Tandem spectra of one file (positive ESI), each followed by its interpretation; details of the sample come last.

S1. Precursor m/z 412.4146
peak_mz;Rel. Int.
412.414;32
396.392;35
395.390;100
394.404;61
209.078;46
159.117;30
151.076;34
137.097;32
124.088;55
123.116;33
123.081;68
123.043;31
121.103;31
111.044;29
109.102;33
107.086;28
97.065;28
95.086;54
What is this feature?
Ion formula probably C26H54NO2+. It comes off at 10.5 min.
Peak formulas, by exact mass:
- 95.086 = C7H11+
- 97.065 = C6H9O+
- 107.086 = C8H11+
- 109.102 = C8H13+
- 123.116 = C9H15+
- 137.097 = C9H13O+
- 394.404 = C26H52NO+ (H2O lost)
- 395.390 = C26H51O2+ (NH3 lost)
- 412.414 = precursor

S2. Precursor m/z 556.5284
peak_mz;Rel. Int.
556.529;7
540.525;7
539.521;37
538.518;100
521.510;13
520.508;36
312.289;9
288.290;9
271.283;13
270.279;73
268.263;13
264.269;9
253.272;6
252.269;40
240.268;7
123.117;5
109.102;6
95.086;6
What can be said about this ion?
Likely formula C34H69NO4 ([M+H]+, ion C34H70NO4+). Class: Sphingolipids. It comes off at 10.6 min.
Peak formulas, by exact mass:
- 95.086 = C7H11+
- 109.102 = C8H13+
- 123.117 = C9H15+
- 240.268 = C16H34N+
- 252.269 = C17H34N+
- 264.269 = C18H34N+
- 268.263 = C17H34NO+
- 270.279 = C17H36NO+
- 288.290 = C17H38NO2+
- 312.289 = C19H38NO2+
- 520.508 = C34H66NO2+ (2 H2O lost)
- 538.518 = C34H68NO3+ (H2O lost)
- 556.529 = precursor

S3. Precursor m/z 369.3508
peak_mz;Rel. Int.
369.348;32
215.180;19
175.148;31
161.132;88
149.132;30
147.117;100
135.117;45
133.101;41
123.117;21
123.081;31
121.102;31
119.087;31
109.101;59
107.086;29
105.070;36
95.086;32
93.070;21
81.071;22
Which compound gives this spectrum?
Composition C27H45+; not identified further. Class: Steroids and steroid derivatives. May be an in-source fragment. It comes off at 10.9 min.
Peak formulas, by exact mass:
- 81.071 = C6H9+
- 93.070 = C7H9+
- 95.086 = C7H11+
- 105.070 = C8H9+
- 107.086 = C8H11+
- 109.101 = C8H13+
- 121.102 = C9H13+
- 123.117 = C9H15+
- 133.101 = C10H13+
- 135.117 = C10H15+
- 147.117 = C11H15+
- 149.132 = C11H17+
- 161.132 = C12H17+
- 175.148 = C13H19+ (C14H26 lost)
- 215.180 = C16H23+ (C11H22 lost)
- 369.348 = precursor

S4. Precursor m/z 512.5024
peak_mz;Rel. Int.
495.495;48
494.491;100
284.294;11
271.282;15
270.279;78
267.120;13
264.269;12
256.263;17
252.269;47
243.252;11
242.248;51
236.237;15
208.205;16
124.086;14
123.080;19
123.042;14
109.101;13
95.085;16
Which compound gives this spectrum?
Likely formula C32H65NO3 ([M+H]+, ion C32H66NO3+). Class: Sphingolipids. It comes off at 10.7 min.
Peak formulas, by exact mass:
- 95.085 = C7H11+
- 109.101 = C8H13+
- 208.205 = C14H26N+
- 236.237 = C16H30N+
- 242.248 = C15H32NO+
- 252.269 = C17H34N+
- 256.263 = C16H34NO+
- 264.269 = C18H34N+
- 270.279 = C17H36NO+
- 284.294 = C18H38NO+
- 494.491 = C32H64NO2+ (H2O lost)

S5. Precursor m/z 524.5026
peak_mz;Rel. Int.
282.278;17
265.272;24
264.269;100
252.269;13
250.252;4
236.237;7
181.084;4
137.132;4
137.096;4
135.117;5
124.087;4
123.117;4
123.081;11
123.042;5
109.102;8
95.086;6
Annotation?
Head-group and chain ions give ceramide: Cer 18:1;O2/15:0, C33H65NO3, [M+H]+. Double-bond positions are not determined. It comes off at 10.9 min.
Peak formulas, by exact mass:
- 95.086 = C7H11+
- 109.102 = C8H13+
- 123.117 = C9H15+
- 135.117 = C10H15+
- 137.096 = C9H13O+
- 137.132 = C10H17+
- 236.237 = C16H30N+
- 250.252 = C17H32N+
- 252.269 = C17H34N+
- 264.269 = C18H34N+
- 282.278 = C18H36NO+

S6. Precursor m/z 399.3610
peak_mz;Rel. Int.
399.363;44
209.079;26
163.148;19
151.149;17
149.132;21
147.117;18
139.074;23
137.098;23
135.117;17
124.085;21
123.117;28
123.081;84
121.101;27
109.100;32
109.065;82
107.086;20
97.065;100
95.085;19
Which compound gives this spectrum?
Composition C28H47O+; not identified further. Class: Steroids and steroid derivatives. It comes off at 10.9 min.
Peak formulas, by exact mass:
- 95.085 = C7H11+
- 97.065 = C6H9O+
- 107.086 = C8H11+
- 109.065 = C7H9O+
- 109.100 = C8H13+
- 121.101 = C9H13+
- 123.117 = C9H15+
- 135.117 = C10H15+
- 147.117 = C11H15+
- 149.132 = C11H17+
- 151.149 = C11H19+
- 163.148 = C12H19+
- 399.363 = precursor

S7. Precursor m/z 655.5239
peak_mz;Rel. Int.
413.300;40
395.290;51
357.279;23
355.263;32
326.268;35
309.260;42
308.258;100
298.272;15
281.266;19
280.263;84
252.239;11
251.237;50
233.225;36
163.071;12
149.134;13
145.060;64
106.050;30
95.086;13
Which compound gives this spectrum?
Likely formula C37H70N2O7 ([M+H]+, ion C37H71N2O7+). Class: Carboxylic acids and derivatives. It comes off at 10.7 min.
Chance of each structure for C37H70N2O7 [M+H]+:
- 0.49 CC(C)CCCCCCCCCCCC(=O)OC(CCCCCCCCCCCC(C)C)CC(=O)NCC(=O)NC(CO)C(=O)O
- 0.05 NAGlySer 15:0/17:0, CCCCCCCCCCCCCCC(=O)OC(CCCCCCCC)CCCCCCCC(=O)NCC(=O)NC(CO)C(=O)O
- 0.46 other
Peak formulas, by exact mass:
- 95.086 = C7H11+
- 106.050 = C3H8NO3+
- 145.060 = C5H9N2O3+
- 163.071 = C5H11N2O4+
- 233.225 = C17H29+
- 251.237 = C17H31O+
- 280.263 = C18H34NO+
- 308.258 = C19H34NO2+
- 326.268 = C19H36NO3+
- 355.263 = C24H35O2+
- 357.279 = C24H37O2+
- 395.290 = C22H39N2O4+
- 413.300 = C22H41N2O5+

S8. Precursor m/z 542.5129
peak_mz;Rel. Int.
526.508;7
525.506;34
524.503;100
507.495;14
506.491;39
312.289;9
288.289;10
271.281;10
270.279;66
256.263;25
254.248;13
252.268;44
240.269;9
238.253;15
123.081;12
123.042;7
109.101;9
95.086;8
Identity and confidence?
Likely formula C33H67NO4 ([M+H]+, ion C33H68NO4+). Class: Sphingolipids. It comes off at 10.4 min.
Peak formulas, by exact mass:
- 95.086 = C7H11+
- 109.101 = C8H13+
- 238.253 = C16H32N+
- 240.269 = C16H34N+
- 252.268 = C17H34N+
- 254.248 = C16H32NO+
- 256.263 = C16H34NO+
- 270.279 = C17H36NO+
- 288.289 = C17H38NO2+
- 312.289 = C19H38NO2+
- 506.491 = C33H64NO2+ (2 H2O lost)
- 524.503 = C33H66NO3+ (H2O lost)

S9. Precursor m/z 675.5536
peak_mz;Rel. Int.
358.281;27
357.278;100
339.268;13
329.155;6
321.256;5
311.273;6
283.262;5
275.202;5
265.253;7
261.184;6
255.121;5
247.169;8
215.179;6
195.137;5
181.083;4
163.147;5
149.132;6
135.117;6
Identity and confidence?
Composition C42H75O6+; not identified further. Class: Steroids and steroid derivatives. It comes off at 10.2 min.
Peak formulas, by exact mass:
- 135.117 = C10H15+
- 149.132 = C11H17+
- 163.147 = C12H19+
- 195.137 = C12H19O2+
- 215.179 = C16H23+
- 247.169 = C16H23O2+
- 261.184 = C17H25O2+
- 265.253 = C18H33O+
- 275.202 = C18H27O2+
- 283.262 = C18H35O2+
- 311.273 = C23H35+
- 339.268 = C24H35O+
- 357.278 = C24H37O2+

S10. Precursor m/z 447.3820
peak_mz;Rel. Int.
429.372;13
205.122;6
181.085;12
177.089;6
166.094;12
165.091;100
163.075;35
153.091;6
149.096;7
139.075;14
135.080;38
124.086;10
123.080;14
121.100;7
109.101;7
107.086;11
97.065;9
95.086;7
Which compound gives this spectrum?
Composition C29H51O3+; not identified further. Class: Prenol lipids. It comes off at 10.8 min.
Peak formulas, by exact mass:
- 95.086 = C7H11+
- 97.065 = C6H9O+
- 107.086 = C8H11+
- 109.101 = C8H13+
- 121.100 = C9H13+
- 135.080 = C9H11O+
- 139.075 = C8H11O2+
- 149.096 = C10H13O+
- 153.091 = C9H13O2+
- 163.075 = C10H11O2+
- 165.091 = C10H13O2+
- 181.085 = C10H13O3+
- 205.122 = C13H17O2+
- 429.372 = C29H49O2+ (H2O lost)

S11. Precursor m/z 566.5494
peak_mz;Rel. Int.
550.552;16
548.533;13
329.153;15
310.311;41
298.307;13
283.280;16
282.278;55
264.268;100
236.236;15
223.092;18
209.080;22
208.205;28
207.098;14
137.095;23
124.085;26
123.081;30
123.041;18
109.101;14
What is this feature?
Level 3: Cer 18:1;O2/18:0 | C36H71NO3 | [M+H]+. Double-bond positions are not determined. It comes off at 11.9 min.
Peak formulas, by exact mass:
- 109.101 = C8H13+
- 137.095 = C9H13O+
- 208.205 = C14H26N+
- 236.236 = C16H30N+
- 264.268 = C18H34N+
- 282.278 = C18H36NO+
- 310.311 = C20H40NO+

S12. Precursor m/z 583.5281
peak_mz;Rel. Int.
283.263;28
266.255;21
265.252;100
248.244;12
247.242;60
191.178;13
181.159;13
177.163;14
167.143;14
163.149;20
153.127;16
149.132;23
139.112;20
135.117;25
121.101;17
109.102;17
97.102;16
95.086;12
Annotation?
Likely formula C36H70O5 ([M+H]+, ion C36H71O5+). Class: Fatty Acyls. It comes off at 10.8 min.
Chance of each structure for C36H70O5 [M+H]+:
- 0.16 12-(12-hydroxyoctadecanoyloxy)octadecanoic acid, CCCCCCC(O)CCCCCCCCCCC(=O)OC(CCCCCC)CCCCCCCCCCC(=O)O
- 0.05 12-(7-hydroxyoctadecanoyloxy)octadecanoic acid, CCCCCCCCCCCC(O)CCCCCC(=O)OC(CCCCCC)CCCCCCCCCCC(=O)O
- 0.03 8-hydroxyoctadecanoyl 8-hydroxyoctadecanoate, CCCCCCCCCCC(O)CCCCCCC(=O)OC(=O)CCCCCCC(O)CCCCCCCCCC
- 0.76 other
Peak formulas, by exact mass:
- 95.086 = C7H11+
- 97.102 = C7H13+
- 109.102 = C8H13+
- 121.101 = C9H13+
- 135.117 = C10H15+
- 139.112 = C9H15O+
- 149.132 = C11H17+
- 153.127 = C10H17O+
- 163.149 = C12H19+
- 167.143 = C11H19O+
- 177.163 = C13H21+
- 181.159 = C12H21O+
- 191.178 = C14H23+
- 247.242 = C18H31+
- 265.252 = C18H33O+
- 283.263 = C18H35O2+

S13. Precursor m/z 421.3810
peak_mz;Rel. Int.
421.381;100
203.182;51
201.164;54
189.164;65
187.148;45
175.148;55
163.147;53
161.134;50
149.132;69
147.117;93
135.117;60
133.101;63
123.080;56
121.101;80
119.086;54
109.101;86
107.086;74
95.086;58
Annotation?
Composition C31H49+; not identified further. It comes off at 10.2 min.
Peak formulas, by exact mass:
- 95.086 = C7H11+
- 107.086 = C8H11+
- 109.101 = C8H13+
- 119.086 = C9H11+
- 121.101 = C9H13+
- 133.101 = C10H13+
- 135.117 = C10H15+
- 147.117 = C11H15+
- 149.132 = C11H17+
- 163.147 = C12H19+
- 175.148 = C13H19+
- 187.148 = C14H19+
- 189.164 = C14H21+
- 201.164 = C15H21+
- 421.381 = precursor

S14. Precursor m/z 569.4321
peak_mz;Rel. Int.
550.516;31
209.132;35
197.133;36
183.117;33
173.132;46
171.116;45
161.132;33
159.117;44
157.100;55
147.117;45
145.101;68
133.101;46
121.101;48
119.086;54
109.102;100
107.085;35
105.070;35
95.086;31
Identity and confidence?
Likely formula C40H56O2 ([M+H]+, ion C40H57O2+). Class: Prenol lipids. It comes off at 10.6 min.
Chance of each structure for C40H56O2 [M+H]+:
- 0.10 Zeaxanthin, CC(C=CC=C(C)C=CC1=C(C)CC(O)CC1(C)C)=CC=CC=C(C)C=CC=C(C)C=CC1=C(C)CC(O)CC1(C)C
- 0.90 other
Peak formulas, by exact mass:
- 95.086 = C7H11+
- 105.070 = C8H9+
- 107.085 = C8H11+
- 109.102 = C8H13+
- 119.086 = C9H11+
- 121.101 = C9H13+
- 133.101 = C10H13+
- 145.101 = C11H13+
- 147.117 = C11H15+
- 159.117 = C12H15+
- 161.132 = C12H17+
- 171.116 = C13H15+
- 173.132 = C13H17+
- 183.117 = C14H15+
- 197.133 = C15H17+
- 209.132 = C16H17+

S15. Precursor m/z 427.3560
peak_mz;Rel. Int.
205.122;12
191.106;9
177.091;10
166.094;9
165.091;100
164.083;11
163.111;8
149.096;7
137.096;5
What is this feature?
Composition C29H47O2+; not identified further. Class: Prenol lipids. It comes off at 10.6 min.
Chance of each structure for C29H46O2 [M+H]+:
- 0.30 CC(C)=CCCC(C)=CCCC(C)CCCC1(C)CCc2c(C)c(O)c(C)c(C)c2O1
- 0.70 other
Peak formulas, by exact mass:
- 137.096 = C9H13O+
- 149.096 = C10H13O+
- 163.111 = C11H15O+
- 164.083 = C10H12O2+•
- 165.091 = C10H13O2+
- 177.091 = C11H13O2+
- 191.106 = C12H15O2+
- 205.122 = C13H17O2+

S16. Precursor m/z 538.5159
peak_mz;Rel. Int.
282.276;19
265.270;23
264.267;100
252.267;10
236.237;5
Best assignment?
C34H67NO3, seen as [M+H]+: Cer 18:1;O2/16:0. Double-bond positions are not determined. (ceramide). It comes off at 11.2 min.
Peak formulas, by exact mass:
- 252.267 = C17H34N+
- 264.267 = C18H34N+

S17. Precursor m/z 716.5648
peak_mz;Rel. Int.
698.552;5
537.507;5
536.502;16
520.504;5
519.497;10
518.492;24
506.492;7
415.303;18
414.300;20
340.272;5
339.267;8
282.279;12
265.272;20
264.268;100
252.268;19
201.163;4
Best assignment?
Likely formula C40H77NO9 ([M+H]+, ion C40H78NO9+). Class: Sphingolipids. It comes off at 10.1 min.
Peak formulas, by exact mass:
- 201.163 = C15H21+
- 252.268 = C17H34N+
- 264.268 = C18H34N+
- 282.279 = C18H36NO+
- 339.267 = C24H35O+
- 415.303 = C23H43O6+
- 506.492 = C33H64NO2+
- 518.492 = C34H64NO2+ (C6H14O7 lost)
- 536.502 = C34H66NO3+ (C6H12O6 lost)
- 698.552 = C40H76NO8+ (H2O lost)

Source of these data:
Study organism: Homo sapiens
MS platform: maXis
Run details: method: C18 RP-UHPLC, positive polarity, Bruker maXis Impact; extract: ethanol
Project: CIAO C18-LC-MS/MS Positive Polarity
